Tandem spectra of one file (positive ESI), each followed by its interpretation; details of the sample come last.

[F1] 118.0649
over 50% at m/z 91.054 [C7H7+]; 118.065 [C8H8N+ precursor].
10 to 50% at m/z 53.039 [C4H5+]; 72.081; 95.049.
up to 10% at m/z 55.054; 57.070; 58.065; 59.073; 60.045; 65.039 [C5H5+]; 100.075; 105.045; 115.054.
-> Composition C8H8N+; not identified further. tR 2.7 min.

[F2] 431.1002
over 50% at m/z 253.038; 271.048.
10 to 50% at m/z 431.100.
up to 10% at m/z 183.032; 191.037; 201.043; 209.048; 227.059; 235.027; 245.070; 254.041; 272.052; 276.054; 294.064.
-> No confident match or formula. tR 2.8 min.

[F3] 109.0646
over 50% at m/z 67.054 [C5H7+]; 81.070 [C6H9+]; 109.065 [C7H9O+ precursor].
10 to 50% at m/z 53.039 [C4H5+]; 79.054 [C6H7+]; 80.049; 81.033 [C5H5O+]; 87.004; 92.049.
up to 10% at m/z 65.039 [C5H5+]; 82.065; 86.006; 91.054 [C7H7+]; 96.009.
-> Composition C7H9O+; not identified further. tR 2.8 min.

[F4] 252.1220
over 50% at m/z 177.054 [C10H9O3+].
10 to 50% at m/z 145.028; 252.123 [C13H18NO4+ precursor].
up to 10% at m/z 76.076; 86.096; 123.044 [C7H7O2+]; 165.091; 178.058; 201.056; 210.061; 211.144; 219.065; 235.060; 237.021.
-> Composition C13H18NO4+; not identified further. tR 2.8 min.

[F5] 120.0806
over 50% at m/z 92.049 [C6H6N+]; 120.081 [C8H10N+ precursor].
10 to 50% at m/z 91.054 [C7H7+]; 93.070 [C7H9+]; 103.054 [C8H7+].
up to 10% at m/z 53.039 [C4H5+]; 55.018; 60.045; 65.039 [C5H5+]; 79.054 [C6H7+]; 95.049; 105.070; 110.060; 117.069.
-> Composition C8H10N+; not identified further. tR 2.9 min.

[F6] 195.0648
over 50% at m/z 195.065 [C10H11O4+ precursor].
10 to 50% at m/z 93.070 [C7H9+]; 121.065 [C8H9O+]; 149.059 [C9H9O2+].
up to 10% at m/z 79.054 [C6H7+]; 105.070 [C8H9+]; 107.049 [C7H7O+]; 131.049 [C9H7O+]; 135.044 [C8H7O2+]; 149.107; 154.122; 177.054 [C10H9O3+]; 177.102; 178.086.
-> Likely formula C10H10O4 ([M+H]+, ion C10H11O4+). tR 3.0 min.

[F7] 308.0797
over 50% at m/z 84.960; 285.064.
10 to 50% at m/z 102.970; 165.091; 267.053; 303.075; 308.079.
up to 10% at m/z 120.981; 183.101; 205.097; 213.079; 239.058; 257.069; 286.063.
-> Unassigned. tR 3.0 min.

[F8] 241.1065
over 50% at m/z 163.075 [C10H11O2+].
10 to 50% at m/z 107.085 [C8H11+]; 117.070 [C9H9+]; 121.065 [C8H9O+]; 123.044 [C7H7O2+]; 135.080 [C9H11O+]; 181.086 [C10H13O3+]; 199.116.
up to 10% at m/z 55.018 [C3H3O+]; 93.070 [C7H9+]; 97.028 [C5H5O2+]; 125.059 [C7H9O2+]; 139.075 [C8H11O2+]; 223.096 [C12H15O4+].
-> Likely formula C12H16O5 ([M+H]+, ion C12H17O5+). tR 3.0 min.

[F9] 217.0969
over 50% at m/z 100.039 [C4H6NO2+]; 175.086 [C10H11N2O+].
10 to 50% at m/z 72.044 [C3H6NO+]; 118.065 [C8H8N+]; 130.065 [C9H8N+]; 157.076 [C10H9N2+]; 158.060 [C10H8NO+]; 176.972; 189.054; 207.065.
up to 10% at m/z 133.065 [C9H9O+]; 171.091 [C11H11N2+]; 194.982; 199.086 [C12H11N2O+].
-> Composition C12H13N2O2+; not identified further. Likely class: Indoles and derivatives. tR 3.0 min.

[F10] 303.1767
over 50% at m/z 165.088 [C6H9N6+]; 195.098.
10 to 50% at m/z 113.059 [C6H9O2+].
up to 10% at m/z 166.092; 196.102; 241.140; 271.151; 289.161.
-> Composition C11H23N6O4+; not identified further. tR 3.1 min.

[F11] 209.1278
over 50% at m/z 163.123 [C10H15N2+]; 191.118 [C11H15N2O+]; 209.128 [C11H17N2O2+ precursor].
up to 10% at m/z 123.091 [C7H11N2+]; 131.085; 149.096; 149.107 [C9H13N2+]; 150.091; 151.073; 164.126; 167.977; 185.987; 191.071; 192.121.
-> Composition C11H17N2O2+; not identified further. tR 3.1 min.

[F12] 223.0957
over 50% at m/z 183.101.
10 to 50% at m/z 123.044 [C7H7O2+]; 181.086 [C10H13O3+].
up to 10% at m/z 93.070; 113.963; 123.080; 125.071; 135.080; 149.023 [C8H5O3+]; 159.969; 160.052; 163.075 [C10H11O2+]; 182.089; 223.093.
-> Composition C12H15O4+; not identified further. tR 3.1 min.

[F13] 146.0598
over 50% at m/z 118.065 [C8H8N+]; 146.060 [C9H8NO+ precursor].
up to 10% at m/z 91.054; 103.054; 119.068; 122.019.
-> Composition C9H8NO+; not identified further. tR 3.1 min.

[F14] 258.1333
over 50% at m/z 163.075 [C10H11O2+].
10 to 50% at m/z 135.080 [C9H11O+]; 181.086 [C10H13O3+]; 223.096 [C12H15O4+].
up to 10% at m/z 97.028 [C5H5O2+]; 107.085 [C8H11+]; 117.070 [C9H9+]; 121.065 [C8H9O+]; 139.072; 151.073; 164.078; 165.088; 194.117 [C11H16NO2+]; 241.107 [C12H17O5+].
-> Likely formula C12H16O5 ([M+NH4]+, ion C12H20NO5+). tR 3.1 min.

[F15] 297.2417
over 50% at m/z 59.049 [C3H7O+]; 71.085 [C5H11+]; 81.070 [C6H9+]; 95.085 [C7H11+]; 99.080 [C6H11O+]; 109.101 [C8H13+]; 137.060 [C8H9O2+]; 183.065; 233.120; 256.263; 279.231 [C18H31O2+].
10 to 50% at m/z 67.054 [C5H7+]; 69.070 [C5H9+]; 107.085 [C8H11+].
-> Composition C18H33O3+; not identified further. tR 3.2 min.

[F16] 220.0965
over 50% at m/z 160.075 [C10H10NO+].
10 to 50% at m/z 132.081 [C9H10N+]; 178.086 [C10H12NO2+]; 220.096 [C12H14NO3+ precursor].
up to 10% at m/z 118.065; 132.044 [C8H6NO+]; 150.055; 161.059; 161.079; 175.075; 179.070 [C10H11O3+]; 191.070 [C11H11O3+]; 192.074; 202.086 [C12H12NO2+].
-> Composition C12H14NO3+; not identified further. tR 3.2 min.

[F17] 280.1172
over 50% at m/z 137.060 [C8H9O2+]; 183.065 [C9H11O4+].
10 to 50% at m/z 81.070 [C6H9+]; 95.049 [C6H7O+]; 95.085 [C7H11+]; 155.070 [C8H11O3+].
up to 10% at m/z 67.054 [C5H7+]; 109.065 [C7H9O+]; 109.101 [C8H13+]; 126.055 [C6H8NO2+]; 149.023 [C8H5O3+]; 177.054 [C10H9O3+]; 233.128; 239.091 [C12H15O5+].
-> Composition C14H18NO5+; not identified further. tR 3.2 min.

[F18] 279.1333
over 50% at m/z 205.133 [C12H17N2O+]; 233.128 [C13H17N2O2+].
10 to 50% at m/z 67.054 [C5H7+]; 81.070 [C6H9+]; 95.085 [C7H11+]; 98.096 [C6H12N+]; 109.101 [C8H13+]; 123.117 [C9H15+]; 137.059 [C8H9O2+]; 148.039 [C8H6NO2+]; 149.023 [C8H5O3+]; 149.071 [C8H9N2O+]; 177.066 [C9H9N2O2+].
up to 10% at m/z 69.070 [C5H9+].
-> Best ion formula, uncertain: C14H19N2O4+. tR 3.2 min.

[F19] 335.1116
over 50% at m/z 241.085 [C15H13O3+]; 299.091 [C17H15O5+].
10 to 50% at m/z 179.070 [C10H11O3+]; 181.064 [C13H9O+]; 209.059 [C14H9O2+]; 213.091 [C14H13O2+]; 226.062 [C14H10O3+•]; 273.112 [C16H17O4+]; 317.101 [C17H17O6+]; 335.110 [C17H19O7+ precursor].
up to 10% at m/z 139.039 [C7H7O3+]; 242.089; 258.088; 300.094.
-> Likely formula C17H18O7 ([M+H]+, ion C17H19O7+). tR 3.2 min.

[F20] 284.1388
over 50% at m/z 130.065 [C9H8N+ indolylmethyl (quinolinium)].
10 to 50% at m/z 170.060 [C11H8NO+]; 284.139 [C16H18N3O2+ precursor].
up to 10% at m/z 70.065; 115.086 [C5H11N2O+]; 125.071 [C6H9N2O+]; 131.068; 132.081 [C9H10N+ from *Cc1c[nH]c2ccccc12]; 139.039; 153.066 [C7H9N2O2+ from *C1NC(=O)C2CCCN2C1=O]; 155.081 [C7H11N2O2+ from *C1NC(=O)C2CCCN2C1=O]; 159.091 [C10H11N2+ tryptophan immonium]; 237.112; 267.112.
-> Level 2: cyclo(L-Trp-L-Pro) | C16H17N3O2 | [M+H]+ | O=C1NC(Cc2c[nH]c3ccccc23)C(=O)N2CCCC12. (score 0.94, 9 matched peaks). tR 3.2 min.

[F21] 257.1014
over 50% at m/z 153.091 [C9H13O2+]; 163.074 [C10H11O2+]; 165.091 [C10H13O2+]; 193.086 [C11H13O3+]; 239.091 [C12H15O5+].
10 to 50% at m/z 57.034 [C3H5O+]; 123.080 [C8H11O+]; 151.075 [C9H11O2+]; 175.075 [C11H11O2+]; 195.101 [C11H15O3+]; 197.080 [C10H13O4+]; 211.096 [C11H15O4+]; 213.049; 221.080 [C12H13O4+].
-> Likely formula C12H16O6 ([M+H]+, ion C12H17O6+). tR 3.3 min.

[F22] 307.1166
over 50% at m/z 139.039 [C7H7O3+].
10 to 50% at m/z 151.075 [C9H11O2+]; 169.086 [C9H13O3+].
up to 10% at m/z 123.044 [C7H7O2+]; 127.039; 140.042; 152.079; 163.075; 165.090; 181.085 [C10H13O3+]; 183.101; 285.064; 289.106; 307.117 [C16H19O6+ precursor].
-> Likely formula C16H18O6 ([M+H]+, ion C16H19O6+). tR 3.3 min.

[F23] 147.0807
over 50% at m/z 119.085 [C9H11+]; 147.080 [C10H11O+ precursor].
10 to 50% at m/z 55.018 [C3H3O+]; 91.054 [C7H7+]; 118.065; 129.070 [C10H9+].
up to 10% at m/z 69.033 [C4H5O+]; 103.054 [C8H7+]; 105.070 [C8H9+]; 107.049 [C7H7O+]; 117.070 [C9H9+]; 119.049 [C8H7O+]; 120.088; 132.057 [C9H8O+•].
-> Composition C10H11O+; not identified further. tR 3.3 min.

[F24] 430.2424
over 50% at m/z 216.123 [C10H18NO4+].
10 to 50% at m/z 123.117 [C9H15+]; 159.065 [C7H11O4+]; 430.242 [C21H36NO8+ precursor].
up to 10% at m/z 81.070 [C6H9+]; 84.081; 99.044; 102.091 [C5H12NO+]; 115.039 [C5H7O3+]; 133.049; 176.091 [C7H14NO4+]; 217.126; 242.138 [C12H20NO4+]; 298.200.
-> Composition C21H36NO8+; not identified further. tR 3.4 min.

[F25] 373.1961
over 50% at m/z 373.196 [C17H29N2O7+ precursor].
10 to 50% at m/z 225.159 [C12H21N2O2+]; 246.133 [C11H20NO5+]; 253.154 [C13H21N2O3+]; 345.201 [C16H29N2O6+].
up to 10% at m/z 72.081 [C4H10N+]; 84.081 [C5H10N+]; 146.081 [C6H12NO3+]; 179.154 [C11H19N2+]; 200.128 [C10H18NO3+]; 218.138 [C10H20NO4+]; 228.123 [C11H18NO4+]; 255.053; 355.185 [C17H27N2O6+].
-> Likely formula C17H28N2O7 ([M+H]+, ion C17H29N2O7+). tR 3.4 min.

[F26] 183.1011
over 50% at m/z 183.101 [C10H15O3+ precursor].
10 to 50% at m/z 111.044 [C6H7O2+]; 165.091 [C10H13O2+].
up to 10% at m/z 55.054 [C4H7+]; 73.065 [C4H9O+]; 83.049 [C5H7O+]; 93.033 [C6H5O+]; 93.070 [C7H9+]; 119.085 [C9H11+]; 123.044 [C7H7O2+]; 123.080 [C8H11O+]; 137.096 [C9H13O+]; 147.080 [C10H11O+]; 166.094.
-> Composition C10H15O3+; not identified further. tR 3.4 min.

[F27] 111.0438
over 50% at m/z 111.044 [C6H7O2+ precursor].
10 to 50% at m/z 55.054 [C4H7+]; 83.049 [C5H7O+]; 93.033 [C6H5O+].
up to 10% at m/z 55.018 [C3H3O+]; 65.039 [C5H5+]; 67.054 [C5H7+]; 68.049; 69.070; 87.004; 91.054; 92.049; 93.070; 94.028.
-> Likely formula C6H6O2 ([M+H]+, ion C6H7O2+). tR 3.5 min.

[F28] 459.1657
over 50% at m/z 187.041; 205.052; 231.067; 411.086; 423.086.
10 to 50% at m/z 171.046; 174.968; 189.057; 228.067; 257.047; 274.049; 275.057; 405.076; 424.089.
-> Unassigned. tR 3.5 min.

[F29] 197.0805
over 50% at m/z 137.059 [C8H9O2+]; 197.081 [C10H13O4+ precursor].
10 to 50% at m/z 81.070 [C6H9+]; 109.065 [C7H9O+].
up to 10% at m/z 105.070; 125.023; 133.065 [C9H9O+]; 138.063; 139.039; 142.050; 151.075 [C9H11O2+]; 153.091; 179.070 [C10H11O3+]; 181.086.
-> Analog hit: Terrein | CCCC1CC(=O)C(=O)C1=O | [M+H]+ | delta +42.0106 | +C2H2O. That gives C10H12O4 ([M+H]+). Probably an acetyl group added; the site is not known. The link is tentative. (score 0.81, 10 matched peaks). tR 3.5 min.

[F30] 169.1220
over 50% at m/z 109.101 [C8H13+]; 141.127 [C9H17O+].
10 to 50% at m/z 55.054 [C4H7+]; 67.054 [C5H7+]; 69.070 [C5H9+]; 71.049 [C4H7O+]; 81.070 [C6H9+]; 85.028 [C4H5O2+]; 85.065 [C5H9O+]; 99.044 [C5H7O2+]; 107.085 [C8H11+]; 109.065 [C7H9O+]; 133.101 [C10H13+]; 151.111 [C10H15O+].
-> Composition C10H17O2+; not identified further. tR 3.5 min.

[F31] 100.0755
over 50% at m/z 100.075 [C5H10NO+ precursor].
10 to 50% at m/z 55.054 [C4H7+]; 57.070 [C4H9+]; 83.049 [C5H7O+].
up to 10% at m/z 53.002; 53.039; 56.058; 58.029; 58.073; 69.033; 72.081 [C4H10N+]; 82.065; 84.052.
-> Composition C5H10NO+; not identified further. tR 3.5 min.

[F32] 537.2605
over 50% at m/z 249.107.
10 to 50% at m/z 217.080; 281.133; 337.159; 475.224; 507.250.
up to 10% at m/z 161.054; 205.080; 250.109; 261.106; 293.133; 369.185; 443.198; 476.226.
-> No confident match or formula. tR 3.6 min.

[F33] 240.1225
over 50% at m/z 166.122 [C10H16NO+]; 198.112 [C10H16NO3+]; 212.128 [C11H18NO3+].
10 to 50% at m/z 134.096 [C9H12N+]; 148.112 [C10H14N+]; 152.107 [C9H14NO+]; 194.117 [C11H16NO2+]; 199.115; 240.122 [C12H18NO4+ precursor].
up to 10% at m/z 82.065 [C5H8N+]; 85.065 [C5H9O+]; 153.091 [C9H13O2+]; 181.086 [C10H13O3+]; 198.086.
-> Composition C12H18NO4+; not identified further. tR 3.6 min.

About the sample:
Source: Alternaria
MS platform: Q Exactive
Extract: ethyl acetate
Time: 3 weeks
Method: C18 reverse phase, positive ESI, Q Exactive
Material: fungal culture extract
Study: Chemical and Genetic Fungal Diversity
Keywords: LCMS, ALTERNARIA
Repository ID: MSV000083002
